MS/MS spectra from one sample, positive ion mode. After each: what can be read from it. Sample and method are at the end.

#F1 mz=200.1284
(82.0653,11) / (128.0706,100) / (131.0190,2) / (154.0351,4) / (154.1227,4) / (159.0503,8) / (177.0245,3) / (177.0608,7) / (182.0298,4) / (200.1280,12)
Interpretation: Ion C10H18NO3+, likely [M+H]+ of C10H17NO3; structure open. Likely class: Carboxylic acids and derivatives. (p = 0.94). Elutes at 0.4 min.
Peak formulas, by exact mass: m/z 82.0653 C5H8N+; m/z 128.0706 C6H10NO2+ loss of C4H8O; m/z 200.1280 precursor
Possible structures for C10H17NO3 [M+H]+ (probability): 0.17 CCC(=O)CC1CCCC(C(=O)O)N1 (in silico); 0.83 other

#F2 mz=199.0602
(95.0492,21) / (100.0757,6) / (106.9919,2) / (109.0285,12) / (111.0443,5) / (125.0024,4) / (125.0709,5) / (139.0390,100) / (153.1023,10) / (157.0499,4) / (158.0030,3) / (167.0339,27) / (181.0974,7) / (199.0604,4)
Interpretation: Ion C9H11O5+, likely [M+H]+ of C9H10O5; structure open. (p = 0.86). Elutes at 0.6 min.
Peak formulas, by exact mass: m/z 95.0492 C6H7O+; m/z 109.0285 C6H5O2+ loss of C3H6O3; m/z 111.0443 C6H7O2+ loss of C3H4O3; m/z 139.0390 C7H7O3+ loss of C2H4O2; m/z 157.0499 C7H9O4+ loss of C2H2O; m/z 167.0339 C8H7O4+ loss of CH4O; m/z 199.0604 precursor

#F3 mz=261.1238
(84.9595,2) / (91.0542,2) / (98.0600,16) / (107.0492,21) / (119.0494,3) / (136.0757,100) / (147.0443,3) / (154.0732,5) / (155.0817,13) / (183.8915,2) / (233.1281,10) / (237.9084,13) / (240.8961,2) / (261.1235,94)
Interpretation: [M+H]+ of C14H16N2O3. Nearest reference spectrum cyclo(tyrosyl-prolyl), O=C1C(Cc2ccc(O)cc2)N=C(O)C2CCCN12; the fit is partial, so an isomer is as likely. (Organic acids and derivatives > Carboxylic acids and derivatives). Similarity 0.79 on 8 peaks. Elutes at 1.7 min.
Peak formulas, by exact mass: m/z 98.0600 C5H8NO+; m/z 107.0492 C7H7O+; m/z 119.0494 C8H7O+; m/z 136.0757 C8H10NO+; m/z 147.0443 C9H7O2+; m/z 155.0817 C7H11N2O2+; m/z 233.1281 C13H17N2O2+ loss of CO; m/z 261.1235 precursor

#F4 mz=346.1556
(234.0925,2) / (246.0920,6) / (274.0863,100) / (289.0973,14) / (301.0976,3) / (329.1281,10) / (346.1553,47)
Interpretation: Ion C21H20N3O2+, likely [M+H]+ of C21H19N3O2; structure open. (p = 0.72). Elutes at 2.4 min.
Peak formulas, by exact mass: m/z 246.0920 C17H12NO+; m/z 274.0863 C18H12NO2+ loss of C3H8N2; m/z 289.0973 C18H13N2O2+ loss of C3H7N; m/z 329.1281 C21H17N2O2+ loss of NH3; m/z 346.1553 precursor

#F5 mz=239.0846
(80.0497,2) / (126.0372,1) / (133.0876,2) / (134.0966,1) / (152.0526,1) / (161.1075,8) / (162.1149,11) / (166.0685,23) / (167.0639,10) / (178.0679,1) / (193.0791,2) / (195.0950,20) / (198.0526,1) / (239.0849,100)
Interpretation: Composition C11H15N2O2S+; not identified further. (p = 0.96). Elutes at 2.6 min.
Peak formulas, by exact mass: m/z 80.0497 C5H6N+; m/z 126.0372 C6H8NS+; m/z 134.0966 C9H12N+; m/z 152.0526 C8H10NS+ loss of C3H5NO2; m/z 161.1075 C10H13N2+ loss of CH2O2S; m/z 162.1149 C10H14N2+•; m/z 166.0685 C9H12NS+ loss of C2H3NO2; m/z 167.0639 C8H11N2S+ loss of C3H4O2; m/z 178.0679 C10H12NS+ loss of CH3NO2; m/z 193.0791 C10H13N2S+ loss of CH2O2; m/z 195.0950 C10H15N2S+ loss of CO2; m/z 239.0849 precursor

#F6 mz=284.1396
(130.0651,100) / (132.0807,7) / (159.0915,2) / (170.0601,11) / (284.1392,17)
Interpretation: C16H17N3O2, seen as [M+H]+. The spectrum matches cyclo(L-Trp-L-Pro), O=C1NC(Cc2c[nH]c3ccccc23)C(=O)N2CCCC12 (MSI level 2). Belongs to Carboxylic acids and derivatives. Elutes at 2.8 min.
Peak formulas, by exact mass: m/z 130.0651 C9H8N+ indolylmethyl (quinolinium); m/z 132.0807 C9H10N+ (piece *Cc1c[nH]c2ccccc12); m/z 159.0915 C10H11N2+ tryptophan immonium; m/z 170.0601 C11H8NO+; m/z 284.1392 precursor

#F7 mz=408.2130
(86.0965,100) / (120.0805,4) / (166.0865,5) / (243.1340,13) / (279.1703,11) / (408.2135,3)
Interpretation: Ion C20H30N3O6+, likely [M+H]+ of C20H29N3O6; structure open. Likely class: Carboxylic acids and derivatives. (p = 1.00). Elutes at 2.8 min.
Peak formulas, by exact mass: m/z 86.0965 C5H12N+; m/z 120.0805 C8H10N+; m/z 166.0865 C9H12NO2+; m/z 243.1340 C11H19N2O4+; m/z 279.1703 C15H23N2O3+; m/z 408.2135 precursor
Possible structures for C20H29N3O6 [M+H]+ (probability): 0.20 CC(C)CC(NC(=O)CCC(N)C(=O)O)C(=O)NC(Cc1ccccc1)C(=O)O (in silico); 0.12 CCC(C)C(NC(=O)CCC(N)C(=O)O)C(=O)NC(Cc1ccccc1)C(=O)O; 0.68 other

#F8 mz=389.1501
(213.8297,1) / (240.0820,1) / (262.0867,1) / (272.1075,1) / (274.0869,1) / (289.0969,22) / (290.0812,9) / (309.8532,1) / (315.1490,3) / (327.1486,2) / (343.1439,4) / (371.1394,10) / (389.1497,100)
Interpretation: Composition C23H21N2O4+; not identified further. (p = 0.98). Elutes at 3.2 min.
Peak formulas, by exact mass: m/z 262.0867 C17H12NO2+; m/z 272.1075 C19H14NO+; m/z 274.0869 C18H12NO2+; m/z 289.0969 C18H13N2O2+; m/z 290.0812 C18H12NO3+ loss of C5H9NO; m/z 315.1490 C21H19N2O+ loss of C2H2O3; m/z 327.1486 C22H19N2O+ loss of CH2O3; m/z 343.1439 C22H19N2O2+ loss of CH2O2; m/z 371.1394 C23H19N2O3+ loss of H2O; m/z 389.1497 precursor

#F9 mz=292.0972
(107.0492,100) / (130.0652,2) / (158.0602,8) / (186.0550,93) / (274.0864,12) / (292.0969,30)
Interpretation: Ion C18H14NO3+, likely [M+H]+ of C18H13NO3; structure open. (p = 0.77). Elutes at 3.2 min.
Peak formulas, by exact mass: m/z 107.0492 C7H7O+; m/z 158.0602 C10H8NO+; m/z 186.0550 C11H8NO2+; m/z 274.0864 C18H12NO2+ loss of H2O; m/z 292.0969 precursor

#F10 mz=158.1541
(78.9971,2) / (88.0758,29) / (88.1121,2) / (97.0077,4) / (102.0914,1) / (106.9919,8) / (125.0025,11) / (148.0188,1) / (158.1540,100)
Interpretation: Ion C9H20NO+, likely [M+H]+ of C9H19NO; structure open. (p = 0.92). Elutes at 3.3 min.
Peak formulas, by exact mass: m/z 88.0758 C4H10NO+ loss of C5H10; m/z 88.1121 C5H14N+ loss of C4H6O; m/z 158.1540 precursor
Possible structures for C9H19NO [M+H]+ (probability): 0.34 Nonanamide, CCCCCCCCC(N)=O; 0.66 other

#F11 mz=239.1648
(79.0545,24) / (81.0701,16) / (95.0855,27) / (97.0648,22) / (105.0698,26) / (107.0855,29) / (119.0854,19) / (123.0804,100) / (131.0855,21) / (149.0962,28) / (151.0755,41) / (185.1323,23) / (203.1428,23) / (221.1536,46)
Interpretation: Composition C14H23O3+; not identified further. (p = 0.99). Elutes at 3.4 min.
Peak formulas, by exact mass: m/z 79.0545 C6H7+; m/z 81.0701 C6H9+; m/z 95.0855 C7H11+; m/z 97.0648 C6H9O+; m/z 105.0698 C8H9+; m/z 107.0855 C8H11+; m/z 119.0854 C9H11+; m/z 123.0804 C8H11O+; m/z 131.0855 C10H11+; m/z 149.0962 C10H13O+ loss of C4H10O2; m/z 151.0755 C9H11O2+ loss of C5H12O; m/z 185.1323 C14H17+ loss of 3 H2O; m/z 203.1428 C14H19O+ loss of 2 H2O; m/z 221.1536 C14H21O2+ loss of H2O

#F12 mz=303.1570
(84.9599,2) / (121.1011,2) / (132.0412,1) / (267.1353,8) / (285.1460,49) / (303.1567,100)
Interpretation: Ion C16H24NaO4+, likely [M+Na]+ of C16H24O4; structure open. (p = 0.99). Elutes at 3.4 min.
Peak formulas, by exact mass: m/z 285.1460 C16H22NaO3+ loss of H2O; m/z 303.1567 precursor

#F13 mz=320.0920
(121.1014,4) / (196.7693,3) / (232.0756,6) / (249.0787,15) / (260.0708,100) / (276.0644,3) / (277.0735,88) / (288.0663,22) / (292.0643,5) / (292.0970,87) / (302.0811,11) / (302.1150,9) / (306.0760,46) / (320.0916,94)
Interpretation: Composition C19H14NO4+; not identified further. (p = 1.00). Elutes at 3.4 min.
Peak formulas, by exact mass: m/z 232.0756 C16H10NO+ loss of C3H4O3; m/z 249.0787 C16H11NO2+•; m/z 260.0708 C17H10NO2+ loss of C2H4O2; m/z 277.0735 C17H11NO3+•; m/z 288.0663 C18H10NO3+ loss of CH4O; m/z 292.0970 C18H14NO3+ loss of CO; m/z 302.0811 C19H12NO3+ loss of H2O; m/z 306.0760 C18H12NO4+ loss of CH2; m/z 320.0916 precursor

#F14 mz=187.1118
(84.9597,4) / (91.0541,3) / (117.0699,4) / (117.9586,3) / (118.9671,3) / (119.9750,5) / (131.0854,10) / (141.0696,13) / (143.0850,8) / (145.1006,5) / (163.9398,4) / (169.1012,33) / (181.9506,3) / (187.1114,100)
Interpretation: Composition C13H15O+; not identified further. (p = 0.99). Elutes at 3.4 min.
Peak formulas, by exact mass: m/z 91.0541 C7H7+ loss of C6H8O; m/z 117.0699 C9H9+ loss of C4H6O; m/z 131.0854 C10H11+ loss of C3H4O; m/z 141.0696 C11H9+ loss of C2H6O; m/z 143.0850 C11H11+ loss of C2H4O; m/z 145.1006 C11H13+ loss of C2H2O; m/z 169.1012 C13H13+ loss of H2O; m/z 187.1114 precursor

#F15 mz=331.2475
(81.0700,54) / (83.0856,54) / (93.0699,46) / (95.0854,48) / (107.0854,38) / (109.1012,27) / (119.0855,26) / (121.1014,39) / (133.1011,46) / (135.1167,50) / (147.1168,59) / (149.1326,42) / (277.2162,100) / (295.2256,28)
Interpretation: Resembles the [M+H]+ spectrum of 13,14-dihydro Prostaglandin E1 (CCCCCC(O)CCC1C(O)CC(=O)C1CCCCCCC(=O)O, m/z 357.2636); the precursor differs by -C2H2. That gives C18H34O5 ([M+H]+). The scaffold is a hypothesis. Elutes at 3.5 min.
Peak formulas, by exact mass: m/z 81.0700 C6H9+; m/z 83.0856 C6H11+; m/z 93.0699 C7H9+; m/z 95.0854 C7H11+; m/z 107.0854 C8H11+; m/z 109.1012 C8H13+; m/z 119.0855 C9H11+; m/z 121.1014 C9H13+; m/z 133.1011 C10H13+; m/z 135.1167 C10H15+; m/z 147.1168 C11H15+; m/z 149.1326 C11H17+; m/z 277.2162 C18H29O2+ loss of 3 H2O

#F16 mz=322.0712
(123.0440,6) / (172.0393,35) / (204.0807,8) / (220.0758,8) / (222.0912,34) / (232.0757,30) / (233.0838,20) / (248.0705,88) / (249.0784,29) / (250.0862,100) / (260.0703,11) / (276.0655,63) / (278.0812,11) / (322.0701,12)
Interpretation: Ion C18H12NO5+, likely [M+H]+ of C18H11NO5; structure open. (p = 0.92). Elutes at 3.6 min.
Peak formulas, by exact mass: m/z 172.0393 C10H6NO2+; m/z 204.0807 C15H10N+; m/z 220.0758 C15H10NO+; m/z 222.0912 C15H12NO+ loss of C3O4; m/z 232.0757 C16H10NO+ loss of C2H2O4; m/z 233.0838 C16H11NO+•; m/z 248.0705 C16H10NO2+ loss of C2H2O3; m/z 249.0784 C16H11NO2+•; m/z 250.0862 C16H12NO2+ loss of C2O3; m/z 260.0703 C17H10NO2+ loss of CH2O3; m/z 276.0655 C17H10NO3+ loss of CH2O2; m/z 278.0812 C17H12NO3+ loss of CO2; m/z 322.0701 precursor

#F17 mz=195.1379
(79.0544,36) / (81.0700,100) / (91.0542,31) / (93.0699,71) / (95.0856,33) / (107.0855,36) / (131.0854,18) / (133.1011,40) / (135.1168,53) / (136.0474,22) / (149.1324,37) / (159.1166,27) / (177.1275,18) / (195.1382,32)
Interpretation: Composition C12H19O2+; not identified further. (p = 1.00). Elutes at 3.6 min.
Peak formulas, by exact mass: m/z 79.0544 C6H7+; m/z 81.0700 C6H9+; m/z 91.0542 C7H7+; m/z 93.0699 C7H9+; m/z 95.0856 C7H11+; m/z 107.0855 C8H11+ loss of C4H8O2; m/z 131.0854 C10H11+ loss of C2H8O2; m/z 133.1011 C10H13+ loss of C2H6O2; m/z 135.1168 C10H15+ loss of C2H4O2; m/z 149.1324 C11H17+ loss of CH2O2; m/z 159.1166 C12H15+ loss of 2 H2O; m/z 177.1275 C12H17O+ loss of H2O; m/z 195.1382 precursor

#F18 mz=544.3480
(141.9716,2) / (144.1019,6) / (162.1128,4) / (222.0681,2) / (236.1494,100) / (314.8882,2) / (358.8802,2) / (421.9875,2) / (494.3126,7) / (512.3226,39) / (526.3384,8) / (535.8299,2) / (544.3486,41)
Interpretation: Formula only (level 4): C28H49NO9, [M+H]+. Elutes at 3.8 min.
Peak formulas, by exact mass: m/z 144.1019 C7H14NO2+; m/z 236.1494 C10H22NO5+; m/z 494.3126 C27H44NO7+ loss of CH6O2; m/z 512.3226 C27H46NO8+ loss of CH4O; m/z 526.3384 C28H48NO8+ loss of H2O; m/z 544.3486 precursor

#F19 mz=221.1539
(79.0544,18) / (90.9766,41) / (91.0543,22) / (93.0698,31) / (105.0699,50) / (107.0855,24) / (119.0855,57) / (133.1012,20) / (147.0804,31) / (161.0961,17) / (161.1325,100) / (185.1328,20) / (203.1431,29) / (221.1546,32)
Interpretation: Composition C14H21O2+; not identified further. (p = 1.00). Elutes at 3.9 min.
Peak formulas, by exact mass: m/z 79.0544 C6H7+; m/z 91.0543 C7H7+; m/z 93.0698 C7H9+; m/z 105.0699 C8H9+; m/z 107.0855 C8H11+; m/z 119.0855 C9H11+; m/z 133.1012 C10H13+ loss of C4H8O2; m/z 147.0804 C10H11O+ loss of C4H10O; m/z 161.0961 C11H13O+ loss of C3H8O; m/z 161.1325 C12H17+ loss of C2H4O2; m/z 185.1328 C14H17+ loss of 2 H2O; m/z 203.1431 C14H19O+ loss of H2O; m/z 221.1546 precursor

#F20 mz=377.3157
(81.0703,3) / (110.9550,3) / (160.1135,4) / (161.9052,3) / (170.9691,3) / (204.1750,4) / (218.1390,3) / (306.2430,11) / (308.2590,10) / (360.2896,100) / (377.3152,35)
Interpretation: Composition C23H41N2O2+; not identified further. (p = 1.00). Elutes at 4.0 min.
Peak formulas, by exact mass: m/z 306.2430 C19H32NO2+ loss of C4H9N; m/z 308.2590 C19H34NO2+ loss of C4H7N; m/z 360.2896 C23H38NO2+ loss of NH3; m/z 377.3152 precursor

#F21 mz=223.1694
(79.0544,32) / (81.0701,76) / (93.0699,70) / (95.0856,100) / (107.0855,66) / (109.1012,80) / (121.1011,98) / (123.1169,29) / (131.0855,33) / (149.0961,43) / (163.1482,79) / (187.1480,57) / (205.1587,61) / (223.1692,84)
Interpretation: Composition C14H23O2+; not identified further. (p = 1.00). Elutes at 4.0 min.
Peak formulas, by exact mass: m/z 79.0544 C6H7+; m/z 81.0701 C6H9+; m/z 93.0699 C7H9+; m/z 95.0856 C7H11+; m/z 107.0855 C8H11+; m/z 109.1012 C8H13+; m/z 121.1011 C9H13+; m/z 123.1169 C9H15+; m/z 149.0961 C10H13O+ loss of C4H10O; m/z 163.1482 C12H19+ loss of C2H4O2; m/z 187.1480 C14H19+ loss of 2 H2O; m/z 205.1587 C14H21O+ loss of H2O; m/z 223.1692 precursor

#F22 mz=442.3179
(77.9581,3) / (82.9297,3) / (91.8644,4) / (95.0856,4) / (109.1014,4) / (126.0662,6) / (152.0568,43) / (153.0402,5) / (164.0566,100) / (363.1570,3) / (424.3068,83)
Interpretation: Ion C25H40N5O2+, likely [M+H]+ of C25H39N5O2; structure open. (p = 0.86). Elutes at 4.3 min.
Peak formulas, by exact mass: m/z 109.1014 C8H13+; m/z 126.0662 C5H8N3O+; m/z 152.0568 C5H6N5O+; m/z 153.0402 C5H5N4O2+; m/z 164.0566 C6H6N5O+; m/z 424.3068 C25H38N5O+ loss of H2O

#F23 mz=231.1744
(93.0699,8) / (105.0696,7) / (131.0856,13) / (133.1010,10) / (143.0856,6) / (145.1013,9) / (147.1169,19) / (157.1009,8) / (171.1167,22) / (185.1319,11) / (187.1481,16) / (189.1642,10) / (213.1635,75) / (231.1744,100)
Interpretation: Composition C16H23O+; not identified further. (p = 1.00). Elutes at 4.4 min.
Peak formulas, by exact mass: m/z 93.0699 C7H9+; m/z 105.0696 C8H9+; m/z 131.0856 C10H11+; m/z 133.1010 C10H13+ loss of C6H10O; m/z 143.0856 C11H11+ loss of C5H12O; m/z 145.1013 C11H13+ loss of C5H10O; m/z 147.1169 C11H15+ loss of C5H8O; m/z 157.1009 C12H13+ loss of C4H10O; m/z 171.1167 C13H15+ loss of C3H8O; m/z 185.1319 C14H17+ loss of C2H6O; m/z 187.1481 C14H19+ loss of C2H4O; m/z 189.1642 C14H21+ loss of C2H2O; m/z 213.1635 C16H21+ loss of H2O; m/z 231.1744 precursor

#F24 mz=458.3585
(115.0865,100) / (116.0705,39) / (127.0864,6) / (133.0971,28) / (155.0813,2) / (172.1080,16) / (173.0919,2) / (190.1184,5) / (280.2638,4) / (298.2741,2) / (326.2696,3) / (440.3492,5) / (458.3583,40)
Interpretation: Ion C24H48N3O5+, likely [M+H]+ of C24H47N3O5; structure open. Likely class: Carboxylic acids and derivatives. (p = 1.00). Elutes at 4.4 min.
Peak formulas, by exact mass: m/z 115.0865 C5H11N2O+; m/z 116.0705 C5H10NO2+; m/z 127.0864 C6H11N2O+; m/z 133.0971 C5H13N2O2+; m/z 172.1080 C7H14N3O2+; m/z 190.1184 C7H16N3O3+; m/z 440.3492 C24H46N3O4+ loss of H2O; m/z 458.3583 precursor
Possible structures for C24H47N3O5 [M+H]+ (probability): 0.22 CCCCCCCCCCCCCCC(O)CC(=O)NCC(=O)NC(CCCN)C(=O)O (in silico); 0.78 other

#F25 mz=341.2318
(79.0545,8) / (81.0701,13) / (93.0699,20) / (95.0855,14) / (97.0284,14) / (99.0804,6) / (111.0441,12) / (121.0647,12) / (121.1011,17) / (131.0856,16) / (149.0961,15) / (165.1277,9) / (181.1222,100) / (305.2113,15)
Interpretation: Composition C19H33O5+; not identified further. (p = 0.97). Elutes at 4.5 min.
Peak formulas, by exact mass: m/z 79.0545 C6H7+; m/z 81.0701 C6H9+; m/z 93.0699 C7H9+; m/z 95.0855 C7H11+; m/z 97.0284 C5H5O2+; m/z 99.0804 C6H11O+; m/z 111.0441 C6H7O2+; m/z 121.0647 C8H9O+; m/z 121.1011 C9H13+; m/z 131.0856 C10H11+; m/z 149.0961 C10H13O+; m/z 165.1277 C11H17O+; m/z 181.1222 C11H17O2+; m/z 305.2113 C19H29O3+ loss of 2 H2O

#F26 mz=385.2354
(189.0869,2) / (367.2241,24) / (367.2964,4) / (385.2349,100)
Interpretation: Composition C22H34NaO4+; not identified further. (p = 0.91). Elutes at 4.6 min.
Peak formulas, by exact mass: m/z 367.2241 C22H32NaO3+ loss of H2O; m/z 385.2349 precursor

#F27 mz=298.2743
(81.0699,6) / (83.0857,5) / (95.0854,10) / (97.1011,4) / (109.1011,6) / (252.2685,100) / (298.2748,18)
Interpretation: Ion C18H36NO2+, likely [M+H]+ of C18H35NO2; structure open. (p = 0.94). Elutes at 4.6 min.
Peak formulas, by exact mass: m/z 81.0699 C6H9+; m/z 83.0857 C6H11+; m/z 95.0854 C7H11+; m/z 109.1011 C8H13+; m/z 252.2685 C17H34N+ loss of CH2O2; m/z 298.2748 precursor
Possible structures for C18H35NO2 [M+H]+ (probability): 0.41 2-aminooctadec-9-enoic acid, CCCCCCCCC=CCCCCCCC(N)C(=O)O; 0.06 6-dodecylpiperidine-2-carboxylic acid, CCCCCCCCCCCCC1CCCC(C(=O)O)N1; 0.53 other

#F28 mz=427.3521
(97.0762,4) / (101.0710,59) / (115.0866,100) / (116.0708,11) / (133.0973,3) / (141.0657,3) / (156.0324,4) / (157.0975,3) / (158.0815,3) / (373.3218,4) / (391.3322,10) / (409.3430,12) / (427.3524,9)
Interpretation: Ion C24H47N2O4+, likely [M+H]+ of C24H46N2O4; structure open. Likely class: Carboxylic acids and derivatives. (p = 0.97). Elutes at 4.6 min.
Peak formulas, by exact mass: m/z 101.0710 C4H9N2O+; m/z 115.0866 C5H11N2O+; m/z 116.0708 C5H10NO2+; m/z 391.3322 C24H43N2O2+ loss of 2 H2O; m/z 409.3430 C24H45N2O3+ loss of H2O; m/z 427.3524 precursor

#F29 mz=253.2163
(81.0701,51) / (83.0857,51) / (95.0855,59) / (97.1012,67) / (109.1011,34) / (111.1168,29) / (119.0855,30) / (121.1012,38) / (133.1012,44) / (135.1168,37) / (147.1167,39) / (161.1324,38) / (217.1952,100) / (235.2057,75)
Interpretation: Composition C16H29O2+; not identified further. Likely class: Fatty Acyls. (p = 1.00). Elutes at 4.7 min.
Peak formulas, by exact mass: m/z 81.0701 C6H9+; m/z 83.0857 C6H11+; m/z 95.0855 C7H11+; m/z 97.1012 C7H13+; m/z 109.1011 C8H13+; m/z 111.1168 C8H15+; m/z 119.0855 C9H11+; m/z 121.1012 C9H13+; m/z 133.1012 C10H13+; m/z 135.1168 C10H15+; m/z 217.1952 C16H25+ loss of 2 H2O; m/z 235.2057 C16H27O+ loss of H2O

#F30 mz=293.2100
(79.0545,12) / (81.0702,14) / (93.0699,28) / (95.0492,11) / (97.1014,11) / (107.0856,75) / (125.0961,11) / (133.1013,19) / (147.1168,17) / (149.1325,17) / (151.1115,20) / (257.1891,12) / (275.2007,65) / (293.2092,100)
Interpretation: Unknown. Elutes at 4.7 min.

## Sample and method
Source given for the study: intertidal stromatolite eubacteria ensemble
Acquired on: Q Exactive
Study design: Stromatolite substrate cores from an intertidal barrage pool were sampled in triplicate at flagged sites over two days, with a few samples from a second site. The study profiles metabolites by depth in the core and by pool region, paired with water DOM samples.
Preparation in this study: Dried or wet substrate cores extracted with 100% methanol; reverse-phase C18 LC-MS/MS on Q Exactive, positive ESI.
Sample: method: C18 reverse phase, positive ESI, Q Exactive; core depth: top; time: day 2; material: stromatolite substrate core; setting: Lower of pool; extract: methanol (100%)
Title: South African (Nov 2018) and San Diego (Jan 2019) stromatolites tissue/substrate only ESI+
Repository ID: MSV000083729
